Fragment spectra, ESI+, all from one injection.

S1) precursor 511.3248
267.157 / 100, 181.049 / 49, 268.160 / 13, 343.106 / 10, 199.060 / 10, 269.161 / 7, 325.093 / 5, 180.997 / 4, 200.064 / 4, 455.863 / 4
Ion formula C26H48NaO8+; adduct and structure open. (p = 0.98). Elutes at 179 s.

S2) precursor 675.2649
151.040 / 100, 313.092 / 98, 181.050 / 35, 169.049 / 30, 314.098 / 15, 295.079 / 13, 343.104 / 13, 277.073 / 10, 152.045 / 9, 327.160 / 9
C34H43O14+; most likely C34H42O14 as [M+H]+. No structure assigned. (p = 0.96). Elutes at 211 s.
Structure candidates for C34H42O14 [M+H]+, most likely first: COc1cc(CC(CO)C(CO)Cc2ccc(OC3OC(COC(=O)c4ccc(O)c(OC)c4)C(O)C(O)C3O)c(OC)c2)ccc1O, p=0.44; not listed, p=0.56
Peaks: 151.040: C8H7O3+; 169.049: C8H9O4+; 181.050: C9H9O4+; 277.073: C14H13O6+; 313.092: C14H17O8+; 327.160: C20H23O4+; 343.104: C15H19O9+

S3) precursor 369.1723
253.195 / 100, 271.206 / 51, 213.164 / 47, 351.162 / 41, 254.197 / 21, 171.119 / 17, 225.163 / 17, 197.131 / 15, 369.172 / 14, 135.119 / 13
Formula C19H28O5S, ion [M+H]+. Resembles dehydroepiandrosterone sulfate (C1CC2C3CC=C4CC(OS(=O)(=O)O)CCC4(C)C3CCC2(C)C1=O) but not peak for peak; possibly an isomer. Elutes at 237 s.
Peaks: 171.119: C10H19S+; 197.131: C15H17+; 213.164: C16H21+; 225.163: C17H21+; 271.206: C19H27O+ loss of H2O4S; 351.162: C19H27O4S+ loss of H2O; 369.172: C19H29O5S+ (precursor)

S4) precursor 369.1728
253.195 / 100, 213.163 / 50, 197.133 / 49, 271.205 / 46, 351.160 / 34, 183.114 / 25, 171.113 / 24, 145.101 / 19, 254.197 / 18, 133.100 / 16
C19H28O5S, [M+H]+: dehydroepiandrosterone sulfate or an isomer (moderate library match). CC12CCC3C(CC=C4CC(OS(=O)(=O)O)CCC43C)C1CCC2=O. Elutes at 239 s.
Peaks: 133.100: C10H13+; 145.101: C11H13+; 197.133: C15H17+; 213.163: C16H21+; 271.205: C19H27O+ loss of H2O4S; 351.160: C19H27O4S+ loss of H2O

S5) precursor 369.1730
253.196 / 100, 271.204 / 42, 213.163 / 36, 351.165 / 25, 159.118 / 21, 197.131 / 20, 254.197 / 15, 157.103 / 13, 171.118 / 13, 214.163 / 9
C19H28O5S, [M+H]+: dehydroepiandrosterone sulfate or an isomer (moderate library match). CC12CCC3C(CC=C4CC(OS(=O)(=O)O)CCC43C)C1CCC2=O. Elutes at 240 s.
Peaks: 157.103: C12H13+; 171.118: C13H15+; 197.131: C15H17+; 213.163: C16H21+; 253.196: C16H29S+; 271.204: C19H27O+ loss of H2O4S; 351.165: C19H27O4S+ loss of H2O

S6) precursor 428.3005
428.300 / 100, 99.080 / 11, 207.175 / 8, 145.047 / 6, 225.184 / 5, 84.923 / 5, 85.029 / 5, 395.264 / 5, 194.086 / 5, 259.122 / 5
Unknown. Elutes at 250 s.

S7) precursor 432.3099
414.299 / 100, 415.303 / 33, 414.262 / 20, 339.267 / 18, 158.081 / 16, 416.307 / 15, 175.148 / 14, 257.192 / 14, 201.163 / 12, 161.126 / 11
Ion formula C26H42NO4+; adduct and structure open. (p = 0.99). Elutes at 285 s.
Peaks: 158.081: C7H12NO3+; 175.148: C13H19+; 201.163: C15H21+; 257.192: C18H25O+; 339.267: C24H35O+ loss of C2H7NO3; 414.299: C26H40NO3+ loss of H2O

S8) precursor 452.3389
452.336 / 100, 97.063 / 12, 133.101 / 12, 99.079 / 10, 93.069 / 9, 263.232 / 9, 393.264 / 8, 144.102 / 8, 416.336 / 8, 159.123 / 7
Level 3: CAR 19:3;O | C26H45NO5 | [M+H]+. Elutes at 309 s.
Peaks: 93.069: C7H9+; 97.063: C6H9O+; 99.079: C6H11O+; 133.101: C10H13+; 144.102: C7H14NO2+; 393.264: C23H37O5+ loss of C3H9N; 452.336: C26H46NO5+ (precursor)

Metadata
Species: Homo sapiens
Mass spectrometer: maXis
Sample metadata: time: Week 9; method: reverse phase C18, positive ESI, Maxis Impact II; clinical group: healthy; material: skin swab, armpit
Dataset: Lululemon clothes study
Repository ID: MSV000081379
